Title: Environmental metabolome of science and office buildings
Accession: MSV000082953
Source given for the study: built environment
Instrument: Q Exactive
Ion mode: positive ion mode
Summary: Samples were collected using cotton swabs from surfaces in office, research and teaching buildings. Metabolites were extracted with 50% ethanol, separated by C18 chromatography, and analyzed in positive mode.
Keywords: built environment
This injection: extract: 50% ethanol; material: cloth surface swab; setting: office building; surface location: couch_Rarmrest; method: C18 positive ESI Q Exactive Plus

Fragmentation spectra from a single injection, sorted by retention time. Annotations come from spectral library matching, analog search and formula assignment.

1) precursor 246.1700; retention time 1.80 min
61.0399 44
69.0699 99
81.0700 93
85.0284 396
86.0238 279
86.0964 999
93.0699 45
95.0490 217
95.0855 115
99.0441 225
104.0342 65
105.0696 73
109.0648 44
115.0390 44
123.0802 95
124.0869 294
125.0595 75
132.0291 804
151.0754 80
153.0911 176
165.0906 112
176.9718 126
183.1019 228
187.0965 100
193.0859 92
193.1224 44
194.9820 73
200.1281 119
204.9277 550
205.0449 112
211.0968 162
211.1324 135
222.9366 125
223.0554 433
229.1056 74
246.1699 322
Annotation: Main product ions: 211.1324 C12H19O3+, 183.1019 C10H15O3+, 153.0911 C9H13O2+, 99.0441 C5H7O2+, 95.0490 C6H7O+, 85.0284 C4H5O2+. Composition C12H24NO4+; not identified further. Confidence 0.95.

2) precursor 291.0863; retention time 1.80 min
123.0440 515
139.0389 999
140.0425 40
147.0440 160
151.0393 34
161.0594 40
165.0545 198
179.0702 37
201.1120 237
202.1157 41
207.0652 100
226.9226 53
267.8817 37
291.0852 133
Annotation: Assigned ions: 139.0389 C7H7O3+, 123.0440 C7H7O2+. [M+H]+, C15H14O6, Oc1cc(O)c2c(c1)OC(c1ccc(O)c(O)c1)C(O)C2, epicatechin [level 2] Ambiguous: 3`,4,4`,5,7-Pentahydroxyflavan (Oc1cc(O)c2c(c1)OC(c1ccc(O)c(O)c1)CC2O) fits too.

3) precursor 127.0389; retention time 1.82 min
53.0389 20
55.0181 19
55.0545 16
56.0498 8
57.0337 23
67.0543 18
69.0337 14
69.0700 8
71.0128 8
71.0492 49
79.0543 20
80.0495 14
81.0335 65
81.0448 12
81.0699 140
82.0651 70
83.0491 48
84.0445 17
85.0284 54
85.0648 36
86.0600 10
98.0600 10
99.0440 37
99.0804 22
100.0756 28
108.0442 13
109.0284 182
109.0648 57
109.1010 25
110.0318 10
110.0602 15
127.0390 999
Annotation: Composition C6H7O3+; not identified further. Confidence 1.00.

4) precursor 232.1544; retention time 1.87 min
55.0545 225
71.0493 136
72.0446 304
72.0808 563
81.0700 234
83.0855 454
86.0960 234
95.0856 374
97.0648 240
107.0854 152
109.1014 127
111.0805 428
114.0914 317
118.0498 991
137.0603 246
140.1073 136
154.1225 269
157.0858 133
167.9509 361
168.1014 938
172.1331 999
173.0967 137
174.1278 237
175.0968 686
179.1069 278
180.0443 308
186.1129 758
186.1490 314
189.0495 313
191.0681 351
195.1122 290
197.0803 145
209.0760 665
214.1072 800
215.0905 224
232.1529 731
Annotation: Fragments: 186.1129 C9H16NO3+, 175.0968 C8H15O4+, 172.1331 C9H18NO2+, 168.1014 C9H14NO2+, 118.0498 C4H8NO3+, 72.0808 C4H10N+. Tentative composition C11H22NO4+. Confidence 0.77.

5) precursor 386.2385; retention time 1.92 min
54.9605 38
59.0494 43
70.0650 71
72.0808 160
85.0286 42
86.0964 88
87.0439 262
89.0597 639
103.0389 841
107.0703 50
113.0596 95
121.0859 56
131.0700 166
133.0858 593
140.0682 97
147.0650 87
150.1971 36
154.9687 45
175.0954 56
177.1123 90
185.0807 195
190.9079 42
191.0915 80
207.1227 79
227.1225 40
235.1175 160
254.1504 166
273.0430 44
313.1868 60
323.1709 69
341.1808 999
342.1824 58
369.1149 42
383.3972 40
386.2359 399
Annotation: Peaks explained: 341.1808 C14H29O9+, 103.0389 C4H7O3+, 89.0597 C4H9O2+. Ion C16H36NO9+, likely [M+NH4]+ of C16H32O9; structure open. Confidence 0.94.
Chance of each structure for C16H32O9 [M+NH4]+: CCOC(=O)COCCOCCOCCOCCOCCOCCO, p=0.14 | something else, p=0.86

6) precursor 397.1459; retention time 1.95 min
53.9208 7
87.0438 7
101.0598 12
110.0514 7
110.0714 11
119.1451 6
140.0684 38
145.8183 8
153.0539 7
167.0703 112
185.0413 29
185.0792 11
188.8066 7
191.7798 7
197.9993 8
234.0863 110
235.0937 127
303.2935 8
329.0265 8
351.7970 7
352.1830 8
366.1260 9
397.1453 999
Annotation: Assigned ions: 235.0937 C11H16NaO4+, 185.0413 C6H10NaO5+, 167.0703 C9H11O3+, 101.0598 C5H9O2+. Ion C17H26NaO9+, likely [M+Na]+ of C17H26O9; structure open. Confidence 0.94.
Chance of each structure for C17H26O9 [M+Na]+: Dihydrosyringin, COc1cc(CCCO)cc(OC)c1OC1OC(CO)C(O)C(O)C1O, p=0.41 | something else, p=0.59

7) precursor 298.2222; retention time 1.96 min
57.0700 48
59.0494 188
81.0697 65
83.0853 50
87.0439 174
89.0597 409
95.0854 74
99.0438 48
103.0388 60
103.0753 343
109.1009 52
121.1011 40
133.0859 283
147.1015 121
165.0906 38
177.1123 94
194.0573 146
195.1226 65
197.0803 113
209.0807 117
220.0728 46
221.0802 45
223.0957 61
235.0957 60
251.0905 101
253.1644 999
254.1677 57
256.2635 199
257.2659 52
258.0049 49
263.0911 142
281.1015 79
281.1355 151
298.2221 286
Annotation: Fragments: 253.1644 C11H25O6+, 89.0597 C4H9O2+. Ion C13H32NO6+, likely [M+NH4]+ of C13H28O6; structure open. Confidence 0.92.

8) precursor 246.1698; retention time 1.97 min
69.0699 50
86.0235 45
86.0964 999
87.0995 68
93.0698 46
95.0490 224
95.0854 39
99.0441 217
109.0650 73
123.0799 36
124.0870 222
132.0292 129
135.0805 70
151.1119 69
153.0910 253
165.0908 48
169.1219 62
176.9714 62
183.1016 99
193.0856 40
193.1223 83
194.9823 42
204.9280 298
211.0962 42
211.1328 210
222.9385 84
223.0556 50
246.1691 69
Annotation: Fragment formulas: 153.0910 C9H13O2+, 95.0490 C6H7O+. Composition C12H24NO4+; not identified further. Confidence 0.98.

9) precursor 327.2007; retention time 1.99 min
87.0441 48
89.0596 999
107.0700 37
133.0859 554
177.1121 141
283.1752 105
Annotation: Peaks explained: 283.1752 C12H27O7+, 177.1121 C8H17O4+, 133.0859 C6H13O3+, 89.0596 C4H9O2+. Composition C14H31O8+; not identified further. Likely class: Organooxygen compounds. Confidence 1.00.

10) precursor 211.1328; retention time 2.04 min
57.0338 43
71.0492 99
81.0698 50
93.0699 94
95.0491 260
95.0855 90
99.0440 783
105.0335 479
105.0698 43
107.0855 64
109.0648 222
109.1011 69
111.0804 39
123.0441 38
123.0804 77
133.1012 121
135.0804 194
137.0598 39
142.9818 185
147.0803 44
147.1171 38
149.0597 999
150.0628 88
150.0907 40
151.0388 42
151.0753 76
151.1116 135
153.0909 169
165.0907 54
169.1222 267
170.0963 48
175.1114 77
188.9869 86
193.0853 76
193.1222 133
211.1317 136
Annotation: Main product ions: 169.1222 C10H17O2+, 149.0597 C9H9O2+, 109.0648 C7H9O+, 105.0335 C7H5O+, 99.0440 C5H7O2+, 95.0491 C6H7O+. Composition C12H19O3+; not identified further. Confidence 1.00.

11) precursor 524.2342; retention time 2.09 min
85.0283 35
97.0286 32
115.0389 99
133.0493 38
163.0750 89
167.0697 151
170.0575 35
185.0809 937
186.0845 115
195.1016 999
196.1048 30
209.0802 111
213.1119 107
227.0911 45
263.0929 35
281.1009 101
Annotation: Main product ions: 209.0802 C11H13O4+, 195.1016 C11H15O3+, 185.0809 C9H13O4+, 167.0697 C9H11O3+. Ion C22H38NO13+, likely [M+NH4]+ of C22H34O13; structure open. Confidence 0.97.

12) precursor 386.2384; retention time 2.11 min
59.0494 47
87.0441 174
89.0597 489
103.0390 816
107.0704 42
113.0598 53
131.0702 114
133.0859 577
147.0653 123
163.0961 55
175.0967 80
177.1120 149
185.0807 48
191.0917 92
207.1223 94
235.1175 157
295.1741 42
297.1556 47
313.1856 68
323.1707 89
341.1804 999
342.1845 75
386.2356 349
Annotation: Peaks explained: 341.1804 C14H29O9+, 103.0390 C4H7O3+. Ion C16H36NO9+, likely [M+NH4]+ of C16H32O9; structure open. Confidence 0.97.
Chance of each structure for C16H32O9 [M+NH4]+: CCOC(=O)COCCOCCOCCOCCOCCOCCO, p=0.14 | something else, p=0.86
